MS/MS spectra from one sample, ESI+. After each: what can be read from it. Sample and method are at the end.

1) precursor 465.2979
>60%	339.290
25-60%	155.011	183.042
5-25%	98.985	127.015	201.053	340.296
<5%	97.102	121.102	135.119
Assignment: C23H46O7P+; most likely C23H45O7P as [M+H]+. No structure assigned. Class: Glycerophospholipids. Confidence 0.97. Elutes at 8.1 min.
Structure candidates for C23H45O7P [M+H]+, most likely first: CCCCCCCCC=CCCCCCCCC(=O)OCC(O)COP(=O)(O)OCC: 48%; CCCCCCCCC=CCCCCCCCC(=O)OCC(O)COP(=O)(OC)OC: 19%; something else: 33%

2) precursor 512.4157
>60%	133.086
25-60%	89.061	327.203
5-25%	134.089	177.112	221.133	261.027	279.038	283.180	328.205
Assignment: C26H58NO8+; most likely C26H54O8 as [M+NH4]+. No structure assigned. Class: Organooxygen compounds. Confidence 0.92. Elutes at 7.8 min.
Structure candidates for C26H54O8 [M+NH4]+, most likely first: Dodecylheptaglycol, CCCCCCCCCCCCOCCOCCOCCOCCOCCOCCOCCO: 38%; CCCCCCCCCCC(C)OCCOCCOCCOCCOCCOCCOCCO (in silico): 4%; CCCCCCCC(CCCC)OCCOCCOCCOCCOCCOCCOCCO: 4%; something else: 54%

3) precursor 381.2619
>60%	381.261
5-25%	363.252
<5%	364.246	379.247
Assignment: Composition C20H38NaO5+; not identified further. Confidence 0.90. Elutes at 6.7 min.

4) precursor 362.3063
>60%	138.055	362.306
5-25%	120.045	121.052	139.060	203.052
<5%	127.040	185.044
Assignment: Composition C23H40NO2+; not identified further. Confidence 0.98. Elutes at 8.7 min.

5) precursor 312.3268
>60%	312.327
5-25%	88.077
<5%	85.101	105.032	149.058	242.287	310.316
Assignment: C20H42NO+; most likely C20H41NO as [M+H]+. No structure assigned. Confidence 0.92. Elutes at 9.4 min.
Structure candidates for C20H41NO [M+H]+, most likely first: N-hexadecylbutanamide, CCCCCCCCCCCCCCCCNC(=O)CCC: 6%; 4-hexadecylmorpholine, CCCCCCCCCCCCCCCCN1CCOCC1: 4%; N-hexadecyl-2-methylpropanamide, CCCCCCCCCCCCCCCCNC(=O)C(C)C: 4%; something else: 86%

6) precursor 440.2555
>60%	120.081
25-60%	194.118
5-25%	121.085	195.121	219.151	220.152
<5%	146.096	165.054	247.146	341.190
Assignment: C25H34N3O4+; most likely C25H33N3O4 as [M+H]+. No structure assigned. Confidence 0.97. Elutes at 5.0 min.
Structure candidates for C25H33N3O4 [M+H]+, most likely first: CCOC(=O)C(Cc1ccccc1)NC(=O)C(NC(=O)C(N)Cc1ccccc1)C(C)C (in silico): 20%; something else: 80%

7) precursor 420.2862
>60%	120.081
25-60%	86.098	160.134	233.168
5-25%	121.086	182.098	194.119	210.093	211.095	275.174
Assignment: C23H38N3O4+; most likely C23H37N3O4 as [M+H]+. No structure assigned. Class: Polypeptides. Confidence 0.95. Elutes at 5.1 min.

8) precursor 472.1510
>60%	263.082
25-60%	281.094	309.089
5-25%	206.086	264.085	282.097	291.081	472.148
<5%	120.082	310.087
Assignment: C26H22N3O6+; most likely C26H21N3O6 as [M+H]+. No structure assigned. Confidence 0.91. Elutes at 5.3 min.
Structure candidates for C26H21N3O6 [M+H]+, most likely first: O=C(NC(Cc1ccc(O)cc1)C(=O)O)c1cc2c([nH]c3ccccc32)c(-c2ccc(CO)o2)n1 (in silico): 21%; something else: 79%

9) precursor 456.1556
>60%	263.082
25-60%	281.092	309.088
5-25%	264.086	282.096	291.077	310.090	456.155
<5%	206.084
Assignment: C26H22N3O5+; most likely C26H21N3O5 as [M+H]+. No structure assigned. Confidence 0.92. Elutes at 5.9 min.
Structure candidates for C26H21N3O5 [M+H]+, most likely first: O=C(NC(Cc1ccccc1)C(=O)O)c1cc2c([nH]c3ccccc32)c(-c2ccc(CO)o2)n1 (in silico): 21%; something else: 79%

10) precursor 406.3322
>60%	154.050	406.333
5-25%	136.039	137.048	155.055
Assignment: C25H44NO3+; most likely C25H43NO3 as [M+H]+. No structure assigned. Class: Benzene and substituted derivatives. Confidence 0.92. Elutes at 9.0 min.
Structure candidates for C25H43NO3 [M+H]+, most likely first: octadecyl 3-amino-4-hydroxybenzoate, CCCCCCCCCCCCCCCCCCOC(=O)c1ccc(O)c(N)c1: 6%; CCCCCCCCCCCCCCCCCCNc1cc(C(=O)O)ccc1O: 4%; something else: 90%

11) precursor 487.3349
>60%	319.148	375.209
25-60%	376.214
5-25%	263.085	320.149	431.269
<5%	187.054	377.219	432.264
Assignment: C30H48O3P+; most likely C30H47O3P as [M+H]+. No structure assigned. Class: Benzene and substituted derivatives. Confidence 0.96. Elutes at 10.0 min.
Structure candidates for C30H47O3P [M+H]+, most likely first: CCP(=O)(Oc1ccc(C(C)(C)C)cc1C(C)(C)C)Oc1ccc(C(C)(C)C)cc1C(C)(C)C (in silico): 8%; bis(2,4-ditert-butyl-6-methylphenyl) hydrogen phosphite, Cc1cc(C(C)(C)C)cc(C(C)(C)C)c1OP(O)Oc1c(C)cc(C(C)(C)C)cc1C(C)(C)C: 6%; bis(2,4-ditert-butylphenyl) ethyl phosphite, CCOP(Oc1ccc(C(C)(C)C)cc1C(C)(C)C)Oc1ccc(C(C)(C)C)cc1C(C)(C)C: 4%; bis(2,6-ditert-butyl-4-methylphenyl) hydrogen phosphite, Cc1cc(C(C)(C)C)c(OP(O)Oc2c(C(C)(C)C)cc(C)cc2C(C)(C)C)c(C(C)(C)C)c1: 4%; something else: 78%

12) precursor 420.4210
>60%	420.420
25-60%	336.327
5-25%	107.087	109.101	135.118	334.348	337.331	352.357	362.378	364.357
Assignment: Formula C28H53NO ([M+H]+), rings plus double bonds: 3. No structure assigned. Elutes at 10.7 min.

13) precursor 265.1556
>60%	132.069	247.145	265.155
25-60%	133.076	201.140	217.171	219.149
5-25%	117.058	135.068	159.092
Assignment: C14H21N2O3+; most likely C14H20N2O3 as [M+H]+. No structure assigned. Class: Carboxylic acids and derivatives. Confidence 0.94. Elutes at 4.8 min.

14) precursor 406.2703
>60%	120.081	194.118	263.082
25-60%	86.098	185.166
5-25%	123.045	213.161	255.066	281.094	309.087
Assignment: C22H36N3O4+; most likely C22H35N3O4 as [M+H]+. No structure assigned. Confidence 0.92. Elutes at 4.8 min.
Structure candidates for C22H35N3O4 [M+H]+, most likely first: CCOC(=O)C(Cc1ccccc1)NC(=O)C(NC(=O)C(N)CC(C)C)C(C)C (in silico): 16%; CCOC(=O)C(Cc1ccccc1)NC(=O)C(NC(=O)C(N)C(C)CC)C(C)C (in silico): 5%; something else: 79%

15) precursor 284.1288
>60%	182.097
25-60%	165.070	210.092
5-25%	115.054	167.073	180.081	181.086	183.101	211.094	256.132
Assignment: C17H18NO3+; most likely C17H17NO3 as [M+H]+. No structure assigned. Confidence 0.97. Elutes at 5.3 min.

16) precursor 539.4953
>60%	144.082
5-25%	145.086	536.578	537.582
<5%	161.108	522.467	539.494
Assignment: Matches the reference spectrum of N-Cerotoyltryptamine. Formula C36H62N2O, ion [M+H]+, structure CCCCCCCCCCCCCCCCCCCCCCCCCC(=O)NCCc1c[nH]c2ccccc12. Chain isomers are possible. Compound class: Organoheterocyclic compounds > Indoles and derivatives. Elutes at 11.8 min.

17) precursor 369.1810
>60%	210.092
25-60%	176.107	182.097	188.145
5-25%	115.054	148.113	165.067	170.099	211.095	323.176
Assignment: C21H25N2O4+; most likely C21H24N2O4 as [M+H]+. No structure assigned. Class: Carboxylic acids and derivatives. Confidence 0.95. Elutes at 5.9 min.

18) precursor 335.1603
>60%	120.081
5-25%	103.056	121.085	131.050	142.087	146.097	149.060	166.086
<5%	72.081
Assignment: C17H23N2O5+; most likely C17H22N2O5 as [M+H]+. No structure assigned. Class: Carboxylic acids and derivatives. Confidence 0.98. Elutes at 4.7 min.
Structure candidates for C17H22N2O5 [M+H]+, most likely first: CC(=O)C(=O)NC(C(=O)NC(Cc1ccccc1)C(=O)O)C(C)C (in silico): 20%; something else: 80%

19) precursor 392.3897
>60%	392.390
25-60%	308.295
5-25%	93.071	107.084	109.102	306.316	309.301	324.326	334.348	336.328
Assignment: Formula only (level 4): C26H49NO, [M+H]+. Elutes at 10.1 min.

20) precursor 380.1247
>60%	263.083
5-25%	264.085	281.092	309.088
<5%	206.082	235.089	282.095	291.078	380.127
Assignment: C20H18N3O5+; most likely C20H17N3O5 as [M+H]+. No structure assigned. Confidence 0.96. Elutes at 5.1 min.
Structure candidates for C20H17N3O5 [M+H]+, most likely first: CC(NC(=O)c1cc2c([nH]c3ccccc32)c(-c2ccc(CO)o2)n1)C(=O)O (in silico): 20%; something else: 80%

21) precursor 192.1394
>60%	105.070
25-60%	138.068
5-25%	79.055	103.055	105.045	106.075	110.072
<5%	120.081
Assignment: Composition C12H18NO+; not identified further. Confidence 1.00. Elutes at 4.8 min.

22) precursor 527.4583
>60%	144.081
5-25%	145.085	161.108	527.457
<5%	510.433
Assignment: C34H59N2O2+; most likely C34H58N2O2 as [M+H]+. No structure assigned. Class: Indoles and derivatives. Confidence 0.99. Elutes at 9.6 min.

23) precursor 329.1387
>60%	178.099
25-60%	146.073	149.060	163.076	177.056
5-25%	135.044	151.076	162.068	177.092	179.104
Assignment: Composition C19H21O5+; not identified further. Confidence 0.99. Elutes at 6.2 min.
Structure candidates, most likely first: Kadsurenin M, COc1ccc(C2Oc3c(OC)cc(C=O)cc3C2C)cc1OC as [M+H]+: 5%; COc1ccc(C2Oc3cc(C(C)=O)ccc3OC2C)cc1OC as [M+H]+ (in silico): 4%; COc1ccc(C(O)C(C)Oc2ccc(C=O)cc2OC)cc1OC as [M+H-H2O]+ (in silico): 3%; something else: 88%

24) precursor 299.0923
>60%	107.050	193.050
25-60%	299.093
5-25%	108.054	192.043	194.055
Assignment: C17H15O5+; most likely C17H14O5 as [M+H]+. No structure assigned. Class: Benzopyrans. Confidence 1.00. Elutes at 5.1 min.

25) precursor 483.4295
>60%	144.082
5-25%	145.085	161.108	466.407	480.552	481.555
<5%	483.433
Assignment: C32H54N2O, seen as [M+H]+. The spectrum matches Tryptamide 482.4, CCCCCCCCCCCCCCCCCCCCCC(=O)NCCc1c[nH]c2ccccc12 (MSI level 2). Branching and double-bond position are not determined by this spectrum. (Organoheterocyclic compounds > Indoles and derivatives). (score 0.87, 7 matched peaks). Elutes at 10.6 min.

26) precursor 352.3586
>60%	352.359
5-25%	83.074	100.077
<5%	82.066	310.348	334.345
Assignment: Tentative composition C23H46NO+. Confidence 0.51. Elutes at 9.9 min.

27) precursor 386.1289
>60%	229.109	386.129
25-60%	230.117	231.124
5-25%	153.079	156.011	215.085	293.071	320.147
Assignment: C18H20N5O3S+; most likely C18H19N5O3S as [M+H]+. No structure assigned. Class: Benzene and substituted derivatives. Confidence 0.98. Elutes at 5.9 min.
Structure candidates for C18H19N5O3S [M+H]+, most likely first: Nc1ccc(S(=O)(=O)Nc2nc3ccccc3nc2N2CCOCC2)cc1: 11%; something else: 89%

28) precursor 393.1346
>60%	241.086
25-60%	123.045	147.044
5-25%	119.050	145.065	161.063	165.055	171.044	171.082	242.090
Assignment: C23H21O6+; most likely C23H20O6 as [M+H]+. No structure assigned. Confidence 0.97. Elutes at 5.0 min.
Structure candidates for C23H20O6 [M+H]+, most likely first: Oc1ccc(C2Oc3c(C=Cc4ccccc4)c(O)cc(O)c3CC2O)cc1O (in silico): 17%; something else: 83%

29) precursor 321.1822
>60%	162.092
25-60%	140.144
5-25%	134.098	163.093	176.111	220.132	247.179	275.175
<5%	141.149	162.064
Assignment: C17H25N2O4+; most likely C17H24N2O4 as [M+H]+. No structure assigned. Class: Carboxylic acids and derivatives. Confidence 0.90. Elutes at 5.6 min.

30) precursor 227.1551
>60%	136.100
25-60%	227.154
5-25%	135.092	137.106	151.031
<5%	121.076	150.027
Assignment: C15H19N2+; most likely C15H18N2 as [M+H]+. No structure assigned. Confidence 0.99. Elutes at 5.7 min.
Structure candidates for C15H18N2 [M+H]+, most likely first: 2,3,5-trimethyl-6-(2-phenylethyl)pyrazine, Cc1nc(C)c(CCc2ccccc2)nc1C: 35%; something else: 65%

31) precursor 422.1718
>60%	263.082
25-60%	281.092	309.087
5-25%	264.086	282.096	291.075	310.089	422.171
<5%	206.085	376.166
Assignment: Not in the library, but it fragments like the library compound (CC(C)CC(NC(=O)c1cc(-c2ccccn2)nc2ccccc12)C(=O)O) offset by +58.0055 = +C2H2O2. Likely C23H23N3O5, observed as [M+H]+. The link is tentative. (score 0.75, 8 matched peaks). Elutes at 5.9 min.

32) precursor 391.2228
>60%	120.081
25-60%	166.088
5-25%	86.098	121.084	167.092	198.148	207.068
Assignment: C21H31N2O5+; most likely C21H30N2O5 as [M+H]+. No structure assigned. Class: Carboxylic acids and derivatives. Confidence 0.96. Elutes at 6.2 min.
Structure candidates for C21H30N2O5 [M+H]+, most likely first: CC(C)CC(=O)C(=O)NC(CC(C)C)C(=O)NC(Cc1ccccc1)C(=O)O (in silico): 9%; CCC(C)C(=O)C(=O)NC(CC(C)C)C(=O)NC(Cc1ccccc1)C(=O)O (in silico): 3%; something else: 88%

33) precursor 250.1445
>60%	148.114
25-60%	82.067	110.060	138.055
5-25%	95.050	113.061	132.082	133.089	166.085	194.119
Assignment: Composition C14H20NO3+; not identified further. Confidence 0.98. Elutes at 5.2 min.

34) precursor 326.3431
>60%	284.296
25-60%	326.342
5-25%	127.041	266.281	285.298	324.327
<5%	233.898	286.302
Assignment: C21H44NO+; most likely C21H43NO as [M+H]+. No structure assigned. Class: Fatty Acyls. Confidence 0.96. Elutes at 9.9 min.
Structure candidates for C21H43NO [M+H]+, most likely first: N-propan-2-yloctadecanamide, CCCCCCCCCCCCCCCCCC(=O)NC(C)C: 33%; 16-methyl-N-propan-2-ylheptadecanamide, CC(C)CCCCCCCCCCCCCCC(=O)NC(C)C: 3%; something else: 64%

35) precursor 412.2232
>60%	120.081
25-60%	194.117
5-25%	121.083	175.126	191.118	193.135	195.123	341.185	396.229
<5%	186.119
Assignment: C23H30N3O4+; most likely C23H29N3O4 as [M+H]+. No structure assigned. Confidence 0.92. Elutes at 4.8 min.
Structure candidates for C23H29N3O4 [M+H]+, most likely first: CCOC(=O)C(Cc1ccccc1)NC(=O)C(Cc1ccccc1)NC(=O)C(C)N (in silico): 16%; something else: 84%

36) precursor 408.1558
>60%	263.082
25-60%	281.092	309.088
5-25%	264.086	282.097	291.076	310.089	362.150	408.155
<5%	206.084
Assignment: C22H22N3O5+; most likely C22H21N3O5 as [M+H]+. No structure assigned. Confidence 0.94. Elutes at 5.6 min.
Structure candidates for C22H21N3O5 [M+H]+, most likely first: CC(C)C(NC(=O)c1cc2c([nH]c3ccccc32)c(-c2ccc(CO)o2)n1)C(=O)O (in silico): 23%; something else: 77%

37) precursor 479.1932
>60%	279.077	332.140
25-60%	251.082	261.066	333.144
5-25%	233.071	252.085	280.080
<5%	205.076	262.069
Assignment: C25H27N4O6+; most likely C25H26N4O6 as [M+H]+. No structure assigned. Confidence 0.98. Elutes at 5.7 min.

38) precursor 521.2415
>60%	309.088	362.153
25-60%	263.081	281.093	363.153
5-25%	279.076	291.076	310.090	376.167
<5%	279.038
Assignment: C28H33N4O6+; most likely C28H32N4O6 as [M+H]+. No structure assigned. Class: Carboxylic acids and derivatives. Confidence 0.97. Elutes at 6.0 min.

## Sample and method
Source given for the study: food metagenome
Mass spectrometer: maXis
Material: beverage
Method: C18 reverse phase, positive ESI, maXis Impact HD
Extract: ethanol-water
Dataset: GFOP - Food - Plate1-26;28
